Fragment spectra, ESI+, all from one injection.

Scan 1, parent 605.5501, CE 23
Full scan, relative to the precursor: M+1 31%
strong (>30%): 605.5496 [C39H73O4+ precursor]
weak (<5%): 265.2526 [C18H33O+] 95.0854 [C7H11+] 338.3423 256.2638 83.0855 [C6H11+] 97.1013 [C7H13+] 267.2681 [C18H35O+] 109.1011 [C8H13+] 81.0699 [C6H9+]
Identity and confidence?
The ion is C39H73O4+. Likely class: Glycerolipids. (p = 1.00). Eluted at 9.1 min.

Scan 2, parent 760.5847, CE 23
strong (>30%): 184.0733 [C5H15NO4P+]
medium (5-30%): 675.5532 760.5857 [C42H83NO8P+ precursor]
weak (<5%): 299.0620 505.1049 301.0595 431.0869 300.0621 107.9669 417.0339
Which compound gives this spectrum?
Ion C42H83NO8P+, likely [M+H]+ of C42H82NO8P; structure open. Likely class: Glycerophospholipids. (p = 0.94). Eluted at 9.1 min.

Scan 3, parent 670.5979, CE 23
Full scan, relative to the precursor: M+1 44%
strong (>30%): 509.4561 [C32H61O4+ loss of C8H19NO2] 481.4248 [C30H57O4+ loss of C10H23NO2] 453.3935 [C28H53O4+] 425.3624 [C26H49O4+]
medium (5-30%): 397.3314 [C24H45O4+] 369.2999 [C22H41O4+]
weak (<5%): 425.3974 81.0699 537.4889 299.2567
Identity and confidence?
Ion C40H80NO6+, likely [M+NH4]+ of C40H76O6; structure open. Likely class: Glycerolipids. (p = 0.92). Eluted at 9.1 min.

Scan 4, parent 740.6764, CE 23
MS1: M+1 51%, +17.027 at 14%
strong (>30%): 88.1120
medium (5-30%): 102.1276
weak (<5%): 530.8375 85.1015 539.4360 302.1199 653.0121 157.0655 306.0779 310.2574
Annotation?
The ion is C45H90NO6+. (p = 0.90). Eluted at 9.1 min.

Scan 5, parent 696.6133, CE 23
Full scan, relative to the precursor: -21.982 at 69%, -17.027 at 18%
strong (>30%): 397.3312 [C24H45O4+] 535.4719 [C34H63O4+ loss of C8H19NO2] 507.4405 [C32H59O4+ loss of C10H23NO2]
medium (5-30%): 678.6763 311.2944 [C20H39O2+]
weak (<5%): 536.4791 507.3927 486.0155 398.3351 625.7319
Annotation?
Ion C42H82NO6+, likely [M+NH4]+ of C42H78O6; structure open. Likely class: Glycerolipids. (p = 0.99). Eluted at 9.1 min.

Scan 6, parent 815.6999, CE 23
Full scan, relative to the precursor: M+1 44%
strong (>30%): 184.0732 [C5H15NO4P+]
medium (5-30%): 533.3889 603.5342
weak (<5%): 531.3760 185.0770 630.5524 559.4345 631.5642
What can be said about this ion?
Lipid: SM 42:1;O2 (C47H95N2O6P, [M+H]+). Eluted at 9.1 min.

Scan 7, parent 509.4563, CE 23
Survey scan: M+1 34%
strong (>30%): 509.4559 [C32H61O4+ precursor]
medium (5-30%): 81.0699 [C6H9+]
weak (<5%): 127.1117 [C8H15O+] 57.0699 [C4H9+] 95.0855 [C7H11+] 71.0855 [C5H11+] 155.1430 [C10H19O+] 109.1011 [C8H13+] 85.1011 [C6H13+] 99.0804 [C6H11O+]
Which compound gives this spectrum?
The ion is C32H61O4+. Likely class: Glycerolipids. May be an in-source fragment. (p = 0.99). Eluted at 9.1 min.

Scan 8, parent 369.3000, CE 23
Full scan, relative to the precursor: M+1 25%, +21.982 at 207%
strong (>30%): 369.2998 [C22H41O4+ precursor]
medium (5-30%): 127.1117 [C8H15O+] 57.0699 [C4H9+] 81.0699 [C6H9+]
weak (<5%): 109.1010 [C8H13+] 99.0804 [C6H11O+] 67.0542 [C5H7+] 327.0781 225.1848 167.0555
Annotation?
The ion is C22H41O4+. Likely class: Fatty Acyls. (p = 1.00). Eluted at 9.1 min.

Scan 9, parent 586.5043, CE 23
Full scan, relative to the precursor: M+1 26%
strong (>30%): 425.3627 [C26H49O4+ loss of C8H19NO2] 397.3310 [C24H45O4+ loss of C10H23NO2]
medium (5-30%): 369.3007 [C22H41O4+] 133.0859 89.0597 453.3951 252.1853 474.5482 71.0934 172.1895
Annotation?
Tentative composition C34H68NO6+. Eluted at 9.1 min.

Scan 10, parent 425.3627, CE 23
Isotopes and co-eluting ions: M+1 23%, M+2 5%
strong (>30%): 425.3624 [C26H49O4+ precursor]
medium (5-30%): 155.1431 [C10H19O+] 81.0699 [C6H9+]
weak (<5%): 57.0699 [C4H9+] 95.0854 [C7H11+] 127.1118 [C8H15O+] 183.1742 [C12H23O+] 71.0855 [C5H11+] 109.1011 [C8H13+] 85.1011 [C6H13+]
Which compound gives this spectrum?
The ion is C26H49O4+. May be an in-source fragment. (p = 1.00). Eluted at 9.2 min.

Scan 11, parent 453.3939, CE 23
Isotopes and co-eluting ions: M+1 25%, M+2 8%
strong (>30%): 453.3935 [C28H53O4+ precursor]
medium (5-30%): 81.0699 [C6H9+] 155.1431 [C10H19O+]
weak (<5%): 183.1742 [C12H23O+] 95.0855 [C7H11+] 57.0699 [C4H9+] 127.1117 [C8H15O+] 71.0855 [C5H11+] 109.1011 [C8H13+] 211.2055 [C14H27O+]
What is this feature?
The ion is C28H53O4+. May be an in-source fragment. (p = 0.94). Eluted at 9.2 min.

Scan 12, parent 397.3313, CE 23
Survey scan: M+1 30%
strong (>30%): 397.3312 [C24H45O4+ precursor]
medium (5-30%): 127.1117 [C8H15O+] 155.1430 [C10H19O+] 81.0698 [C6H9+] 57.0699 [C4H9+]
weak (<5%): 99.0804 [C6H11O+] 71.0855 [C5H11+] 95.0855 [C7H11+] 85.1011 [C6H13+] 109.1012 [C8H13+]
Identity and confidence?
The ion is C24H45O4+. Likely class: Fatty Acyls. May be an in-source fragment. (p = 0.99). Eluted at 9.2 min.

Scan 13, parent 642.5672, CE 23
strong (>30%): 453.3939 [C28H53O4+ loss of C10H23NO2] 481.4246 [C30H57O4+ loss of C8H19NO2] 425.3624 [C26H49O4+] 341.3055 [C21H41O3+]
medium (5-30%): 397.3315 [C24H45O4+] 102.1278 607.5637 391.3061 [C21H43O6+] 369.3003 [C22H41O4+] 625.5768
Identity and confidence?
The ion is C38H76NO6+. Likely class: Glycerolipids. (p = 0.96). Eluted at 9.2 min.

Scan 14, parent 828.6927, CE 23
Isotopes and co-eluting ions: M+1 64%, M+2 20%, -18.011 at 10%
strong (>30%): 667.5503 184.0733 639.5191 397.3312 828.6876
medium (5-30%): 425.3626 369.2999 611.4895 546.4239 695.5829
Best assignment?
No annotation. Eluted at 9.2 min.

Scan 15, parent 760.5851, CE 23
strong (>30%): 184.0732 [C5H15NO4P+] 675.5529
medium (5-30%): 760.5805 [C42H83NO8P+ precursor] 299.0611
weak (<5%): 107.9668 301.0598 431.0865 505.1063 300.0635 430.0915
What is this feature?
Ion C42H83NO8P+, likely [M+H]+ of C42H82NO8P; structure open. Likely class: Glycerophospholipids. (p = 0.93). Eluted at 9.2 min.

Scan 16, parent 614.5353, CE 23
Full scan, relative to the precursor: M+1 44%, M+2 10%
strong (>30%): 425.3624 [C26H49O4+ loss of C10H23NO2] 453.3930 [C28H53O4+ loss of C8H19NO2] 397.3313 [C24H45O4+]
medium (5-30%): 369.3003 [C22H41O4+] 359.0647 264.2690 [C18H34N+] 357.0671 192.2321 563.8680 132.0735
What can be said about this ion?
Ion C36H72NO6+, likely [M+NH4]+ of C36H68O6; structure open. Likely class: Glycerolipids. (p = 0.98). Eluted at 9.3 min.

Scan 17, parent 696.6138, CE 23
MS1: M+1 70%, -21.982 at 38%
strong (>30%): 397.3310 [C24H45O4+] 507.4402 [C32H59O4+ loss of C10H23NO2] 535.4715 [C34H63O4+ loss of C8H19NO2] 678.6757
medium (5-30%): 243.1953 [C14H27O3+]
weak (<5%): 81.0699 563.4996 479.4083 311.2950 660.6657
Annotation?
Ion C42H82NO6+, likely [M+NH4]+ of C42H78O6; structure open. Likely class: Glycerolipids. (p = 0.99). Eluted at 9.3 min.

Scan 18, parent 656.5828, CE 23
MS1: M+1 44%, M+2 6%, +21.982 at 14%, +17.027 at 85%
strong (>30%): 467.4088 [C29H55O4+ loss of C10H23NO2] 439.3783 [C27H51O4+] 383.3150 [C23H43O4+] 495.4407 [C31H59O4+ loss of C8H19NO2] 71.0855 [C5H11+] 85.1011 [C6H13+] 355.2841 [C21H39O4+] 411.3465 [C25H47O4+]
medium (5-30%): 551.5023 [C35H67O4+ loss of C4H11NO2] 127.1483 [C9H19+]
What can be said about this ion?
[M+NH4]+ of TG 36:0, C39H74O6 (rule-based lipid annotation). Eluted at 9.3 min.

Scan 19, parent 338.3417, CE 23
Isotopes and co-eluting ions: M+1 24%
strong (>30%): 338.3418 [C22H44NO+ precursor]
medium (5-30%): 321.3153 [C22H41O+ loss of NH3] 303.3047 [C22H39+ loss of H2O + NH3]
weak (<5%): 97.1011 [C7H13+] 81.0699 [C6H9+] 285.2795 83.0853 [C6H11+] 177.1637 [C13H21+ loss of C9H23NO]
Best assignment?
The ion is C22H44NO+. May be an in-source fragment. (p = 1.00). Eluted at 9.3 min.

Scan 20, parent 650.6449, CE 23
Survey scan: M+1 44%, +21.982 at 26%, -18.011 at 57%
strong (>30%): 264.2685 [C18H34N+] 632.6331 [C42H82NO2+ loss of H2O]
medium (5-30%): 614.6227 [C42H80NO+ loss of 2 H2O] 282.2793 [C18H36NO+] 252.2683 [C17H34N+]
weak (<5%): 602.6238 368.3859 265.2722 247.2412 102.1279
Which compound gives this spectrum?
Cer 18:1;O2/24:0, C42H83NO3, [M+H]+; ceramide by its class-specific fragments. Eluted at 9.3 min.

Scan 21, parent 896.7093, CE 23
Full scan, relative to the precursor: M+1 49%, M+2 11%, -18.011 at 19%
strong (>30%): 184.0733 [C5H15NO4P+] 896.7106 [C52H99NO8P+ precursor]
medium (5-30%): 102.1277 [C6H16N+] 207.9980
weak (<5%): 675.5534 185.0766 599.5028 878.7288 838.6812 736.3126
Best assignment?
PC 44:3, C52H98NO8P, [M+H]+; phosphatidylcholine by its class-specific fragments. Eluted at 9.3 min.

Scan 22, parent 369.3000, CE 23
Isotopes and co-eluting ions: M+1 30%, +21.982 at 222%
strong (>30%): 369.2997 [C22H41O4+ precursor]
medium (5-30%): 127.1116 [C8H15O+] 57.0699 [C4H9+] 81.0698 [C6H9+]
weak (<5%): 99.0804 [C6H11O+] 109.1012 [C8H13+] 155.1433 [C10H19O+] 225.1844 [C14H25O2+ loss of C8H16O2] 327.0773 335.6992
Annotation?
The ion is C22H41O4+. Likely class: Fatty Acyls. (p = 1.00). Eluted at 9.3 min.

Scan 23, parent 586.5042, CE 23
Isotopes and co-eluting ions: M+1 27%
strong (>30%): 397.3311 [C24H45O4+ loss of C10H23NO2] 425.3619 [C26H49O4+ loss of C8H19NO2]
medium (5-30%): 369.3000 [C22H41O4+] 89.0598 133.0859 569.4253 586.5062 [C34H68NO6+ precursor] 505.3565 169.0064 394.2690
Identity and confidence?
Ion C34H68NO6+, likely [M+NH4]+ of C34H64O6; structure open. Likely class: Glycerolipids. (p = 0.98). Eluted at 9.3 min.

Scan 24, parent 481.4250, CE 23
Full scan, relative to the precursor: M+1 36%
strong (>30%): 481.4247 [C30H57O4+ precursor]
medium (5-30%): 81.0698 [C6H9+]
weak (<5%): 155.1430 [C10H19O+] 95.0855 [C7H11+] 57.0699 [C4H9+] 127.1116 [C8H15O+] 109.1011 [C8H13+] 71.0855 [C5H11+] 211.2057 [C14H27O+] 183.1742 [C12H23O+]
Annotation?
The ion is C30H57O4+. Likely class: Glycerolipids. May be an in-source fragment. (p = 0.99). Eluted at 9.3 min.

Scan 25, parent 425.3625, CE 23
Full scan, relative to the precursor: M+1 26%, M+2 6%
strong (>30%): 425.3624 [C26H49O4+ precursor]
medium (5-30%): 155.1430 [C10H19O+] 81.0699 [C6H9+]
weak (<5%): 57.0699 [C4H9+] 127.1118 [C8H15O+] 95.0855 [C7H11+] 183.1745 [C12H23O+] 71.0856 [C5H11+] 99.0805 [C6H11O+] 85.1011 [C6H13+]
Annotation?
The ion is C26H49O4+. May be an in-source fragment. (p = 1.00). Eluted at 9.3 min.

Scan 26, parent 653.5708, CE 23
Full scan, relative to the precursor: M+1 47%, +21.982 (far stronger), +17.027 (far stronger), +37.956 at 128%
strong (>30%): 509.4561 [C32H61O4+ loss of C8H16O2] 481.4250 [C30H57O4+ loss of C10H20O2] 453.3935 [C28H53O4+] 425.3619 [C26H49O4+] 397.3312 [C24H45O4+] 369.3000 [C22H41O4+]
medium (5-30%): 635.6512 653.5662 [C40H77O6+ precursor] 81.0699 [C6H9+] 155.1429 [C10H19O+]
Best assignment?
Tentative composition C40H77O6+. Eluted at 9.4 min.

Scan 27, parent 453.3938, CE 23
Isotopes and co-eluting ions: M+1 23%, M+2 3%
strong (>30%): 453.3935 [C28H53O4+ precursor]
medium (5-30%): 81.0698 [C6H9+]
weak (<5%): 155.1430 [C10H19O+] 127.1117 [C8H15O+] 57.0699 [C4H9+] 183.1743 [C12H23O+] 95.0854 [C7H11+] 109.1011 [C8H13+] 71.0855 [C5H11+] 211.2055 [C14H27O+]
Annotation?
The ion is C28H53O4+. May be an in-source fragment. (p = 0.94). Eluted at 9.4 min.

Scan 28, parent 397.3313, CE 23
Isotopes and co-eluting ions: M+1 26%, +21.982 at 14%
strong (>30%): 397.3312 [C24H45O4+ precursor]
medium (5-30%): 127.1117 [C8H15O+] 155.1430 [C10H19O+] 81.0699 [C6H9+] 57.0699 [C4H9+]
weak (<5%): 71.0855 [C5H11+] 99.0804 [C6H11O+] 95.0856 [C7H11+] 109.1012 [C8H13+] 137.1324 [C10H17+]
What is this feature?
The ion is C24H45O4+. Likely class: Fatty Acyls. May be an in-source fragment. (p = 0.99). Eluted at 9.4 min.

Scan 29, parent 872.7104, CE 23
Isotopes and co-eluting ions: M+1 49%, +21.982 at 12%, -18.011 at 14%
strong (>30%): 184.0732 [C5H15NO4P+]
medium (5-30%): 872.7098 [C50H99NO8P+ precursor]
weak (<5%): 687.6259 102.1277 675.5521 185.0762
What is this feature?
Lipid: PC 42:1 (C50H98NO8P, [M+H]+). Only the total of carbons and double bonds is known. Eluted at 9.4 min.

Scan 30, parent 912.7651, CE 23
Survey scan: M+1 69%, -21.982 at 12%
strong (>30%): 597.4867 [C39H65O4+] 877.7271 [C57H97O6+ loss of H2O + NH3] 599.5022 [C39H67O4+]
medium (5-30%): 102.1276 261.2213 [C18H29O+] 859.7163 [C57H95O5+ loss of 2 H2O + NH3] 337.2731 [C21H37O3+] 615.4947 202.0889 598.4916
What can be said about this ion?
The ion is C57H102NO7+. Likely class: Glycerolipids. (p = 0.98). Eluted at 9.4 min.

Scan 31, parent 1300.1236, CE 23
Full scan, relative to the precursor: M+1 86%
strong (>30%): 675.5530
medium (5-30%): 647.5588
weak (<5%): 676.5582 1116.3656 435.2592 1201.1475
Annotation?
No annotation. Eluted at 9.4 min.

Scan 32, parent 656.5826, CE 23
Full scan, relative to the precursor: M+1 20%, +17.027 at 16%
strong (>30%): 383.3158 [C23H43O4+] 439.3782 [C27H51O4+] 411.3452 467.4091 [C29H55O4+ loss of C10H23NO2] 551.5043 [C35H67O4+ loss of C4H11NO2]
medium (5-30%): 495.4407 [C31H59O4+ loss of C8H19NO2] 355.2839 [C21H39O4+] 523.4716 [C33H63O4+ loss of C6H15NO2] 85.1011 [C6H13+] 607.5660
What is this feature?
Level 3: TG 36:0 | C39H74O6 | [M+NH4]+. Sum composition; the individual chains are not resolved. Eluted at 9.5 min.

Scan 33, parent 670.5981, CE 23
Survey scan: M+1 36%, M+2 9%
strong (>30%): 509.4561 [C32H61O4+ loss of C8H19NO2] 481.4249 [C30H57O4+ loss of C10H23NO2] 453.3937 [C28H53O4+] 397.3312 [C24H45O4+] 369.2998 [C22H41O4+] 425.3623 [C26H49O4+] 102.1276
medium (5-30%): 646.5897 537.4893 [C37H63NO+•] 657.6038
What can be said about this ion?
The ion is C40H80NO6+. Likely class: Glycerolipids. (p = 0.99). Eluted at 9.5 min.

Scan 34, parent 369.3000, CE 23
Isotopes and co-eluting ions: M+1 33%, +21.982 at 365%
strong (>30%): 369.2998 [C22H41O4+ precursor]
medium (5-30%): 127.1116 [C8H15O+] 57.0699 [C4H9+] 81.0699 [C6H9+]
weak (<5%): 109.1010 [C8H13+] 99.0803 [C6H11O+] 67.0542 [C5H7+] 327.0779 155.1430 [C10H19O+] 225.1851 [C14H25O2+ loss of C8H16O2]
Which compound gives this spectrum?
The ion is C22H41O4+. Likely class: Fatty Acyls. May be an in-source fragment. (p = 1.00). Eluted at 9.5 min.

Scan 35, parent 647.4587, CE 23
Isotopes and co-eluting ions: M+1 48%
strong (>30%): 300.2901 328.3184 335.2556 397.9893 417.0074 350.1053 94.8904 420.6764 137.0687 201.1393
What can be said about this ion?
Unassigned. Eluted at 9.5 min.

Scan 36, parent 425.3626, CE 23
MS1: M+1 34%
strong (>30%): 425.3623 [C26H49O4+ precursor]
medium (5-30%): 155.1431 [C10H19O+] 81.0699 [C6H9+] 127.1117 [C8H15O+]
weak (<5%): 57.0699 [C4H9+] 183.1744 [C12H23O+] 95.0855 [C7H11+] 71.0854 [C5H11+] 85.1011 [C6H13+] 99.0804 [C6H11O+]
What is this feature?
The ion is C26H49O4+. May be an in-source fragment. (p = 1.00). Eluted at 9.6 min.

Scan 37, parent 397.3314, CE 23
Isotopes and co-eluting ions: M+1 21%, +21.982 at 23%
strong (>30%): 397.3312 [C24H45O4+ precursor]
medium (5-30%): 127.1117 [C8H15O+] 155.1431 [C10H19O+] 81.0698 [C6H9+] 57.0699 [C4H9+]
weak (<5%): 95.0853 [C7H11+] 99.0804 [C6H11O+] 71.0854 [C5H11+] 109.1010 [C8H13+] 85.1012 [C6H13+]
Identity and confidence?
The ion is C24H45O4+. Likely class: Fatty Acyls. May be an in-source fragment. (p = 0.99). Eluted at 9.6 min.

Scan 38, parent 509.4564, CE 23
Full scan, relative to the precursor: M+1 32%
strong (>30%): 509.4560 [C32H61O4+ precursor]
weak (<5%): 81.0698 [C6H9+] 155.1431 [C10H19O+] 95.0855 [C7H11+] 71.0855 [C5H11+] 127.1118 [C8H15O+] 57.0699 [C4H9+] 85.1012 [C6H13+] 109.1011 [C8H13+] 83.0855 [C6H11+]
Best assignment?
The ion is C32H61O4+. Likely class: Glycerolipids. (p = 0.99). Eluted at 9.6 min.

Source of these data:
Organism: Homo sapiens
Mass spectrometer: Thermo Orbitrap Exploris 240
Preparation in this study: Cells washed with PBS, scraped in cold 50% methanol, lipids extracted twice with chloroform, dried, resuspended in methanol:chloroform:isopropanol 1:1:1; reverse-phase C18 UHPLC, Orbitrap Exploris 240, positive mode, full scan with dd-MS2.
Time: 72 hours post infection
Strain: HFF-hTERT fibroblasts
Material: cultured fibroblast cells
Treatment: HCMV infection (TB40/E-GFP)
Title: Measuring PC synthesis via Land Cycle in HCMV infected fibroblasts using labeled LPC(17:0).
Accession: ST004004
